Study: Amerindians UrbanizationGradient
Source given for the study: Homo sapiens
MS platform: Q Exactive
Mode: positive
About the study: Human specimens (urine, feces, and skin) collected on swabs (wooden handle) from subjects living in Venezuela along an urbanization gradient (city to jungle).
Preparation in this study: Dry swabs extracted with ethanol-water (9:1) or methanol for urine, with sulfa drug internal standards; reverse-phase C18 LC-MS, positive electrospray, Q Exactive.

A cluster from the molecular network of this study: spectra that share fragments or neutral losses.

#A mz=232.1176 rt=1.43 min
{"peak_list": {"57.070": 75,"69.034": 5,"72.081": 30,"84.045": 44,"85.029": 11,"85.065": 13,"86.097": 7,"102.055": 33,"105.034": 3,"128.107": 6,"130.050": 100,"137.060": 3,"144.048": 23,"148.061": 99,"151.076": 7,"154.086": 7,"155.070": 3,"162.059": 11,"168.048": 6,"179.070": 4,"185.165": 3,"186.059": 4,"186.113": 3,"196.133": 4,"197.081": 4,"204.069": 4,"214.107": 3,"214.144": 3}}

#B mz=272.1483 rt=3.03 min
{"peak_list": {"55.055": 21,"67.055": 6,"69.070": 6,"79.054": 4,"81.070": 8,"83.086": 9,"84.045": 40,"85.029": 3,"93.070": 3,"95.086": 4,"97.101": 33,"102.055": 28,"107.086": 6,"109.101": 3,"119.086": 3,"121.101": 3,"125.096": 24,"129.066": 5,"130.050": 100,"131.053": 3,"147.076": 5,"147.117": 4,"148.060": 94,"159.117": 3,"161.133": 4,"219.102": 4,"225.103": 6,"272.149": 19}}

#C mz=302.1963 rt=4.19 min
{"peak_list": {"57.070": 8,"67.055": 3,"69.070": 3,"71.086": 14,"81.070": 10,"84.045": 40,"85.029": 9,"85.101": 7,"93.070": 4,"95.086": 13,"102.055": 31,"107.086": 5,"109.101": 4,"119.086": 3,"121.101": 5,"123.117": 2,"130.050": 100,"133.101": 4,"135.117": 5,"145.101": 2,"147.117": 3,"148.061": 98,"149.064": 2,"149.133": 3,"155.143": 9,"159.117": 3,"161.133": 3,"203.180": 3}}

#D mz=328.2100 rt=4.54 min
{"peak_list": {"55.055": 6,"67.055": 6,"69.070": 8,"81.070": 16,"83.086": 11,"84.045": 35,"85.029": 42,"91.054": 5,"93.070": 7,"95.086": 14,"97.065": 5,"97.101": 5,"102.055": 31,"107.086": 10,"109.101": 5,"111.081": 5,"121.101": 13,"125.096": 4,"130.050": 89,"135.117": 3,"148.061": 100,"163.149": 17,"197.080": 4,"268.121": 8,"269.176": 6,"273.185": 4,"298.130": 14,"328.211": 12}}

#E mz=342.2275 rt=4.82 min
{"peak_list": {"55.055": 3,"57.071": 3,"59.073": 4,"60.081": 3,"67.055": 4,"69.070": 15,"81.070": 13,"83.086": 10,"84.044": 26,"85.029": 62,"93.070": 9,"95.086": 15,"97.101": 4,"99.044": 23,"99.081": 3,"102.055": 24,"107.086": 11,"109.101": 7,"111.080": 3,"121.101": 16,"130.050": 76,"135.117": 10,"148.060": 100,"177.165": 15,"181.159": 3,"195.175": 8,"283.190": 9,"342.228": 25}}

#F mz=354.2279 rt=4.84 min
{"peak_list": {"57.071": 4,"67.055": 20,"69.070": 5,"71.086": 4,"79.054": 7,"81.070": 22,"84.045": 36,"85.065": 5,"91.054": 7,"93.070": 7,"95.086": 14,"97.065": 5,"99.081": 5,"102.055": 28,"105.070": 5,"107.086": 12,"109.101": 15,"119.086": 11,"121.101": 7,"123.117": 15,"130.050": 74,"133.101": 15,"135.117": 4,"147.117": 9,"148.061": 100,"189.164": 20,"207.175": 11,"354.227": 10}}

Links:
F - C: 52.032 (+C4H4)
D - C: 26.014 (+C2H2)
C - B: 30.048 (+C2H6)
E - C: 40.031 (+C3H4)
B - A: 40.031 (+C3H4)

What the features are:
C: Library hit: Glu-C10:0; C15H27NO5; [M+H]+; OC(=O)C(CCC(=O)O)NC(=O)CCCCCCCCC.
F: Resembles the [M+H]+ spectrum of FA 16:3 amide of glutamic acid (m/z 380.2431); the precursor differs by -C2H2. Ion C19H32NO5+, neutral C19H31NO5. Reads as C2H2 fewer. The scaffold is a hypothesis.
D: The ion is C17H30NO5+. Class: Carboxylic acids and derivatives.
B: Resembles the [M+H-H2O]+ spectrum of 3-hydroxylauroyl glutamic acid (CCCCCCCCCC(O)CC(=O)NC(CCC(=O)O)C(=O)O, m/z 328.2118); the precursor differs by -C4H8. That gives C13H22NO5+. Treat the relationship as a lead only.
E: Fragments are those of a acylcarnitine. Mass fits CAR 11:2;O, C18H31NO5, as [M+H]+. Only the carbons, unsaturation and extra oxygens of the chain are known.
A: Assigned ions: 148.061 C5H10NO4+, 130.050 C5H8NO3+, 57.070 C4H9+. Likely formula C10H17NO5 ([M+H]+, ion C10H18NO5+). Class: Carboxylic acids and derivatives.
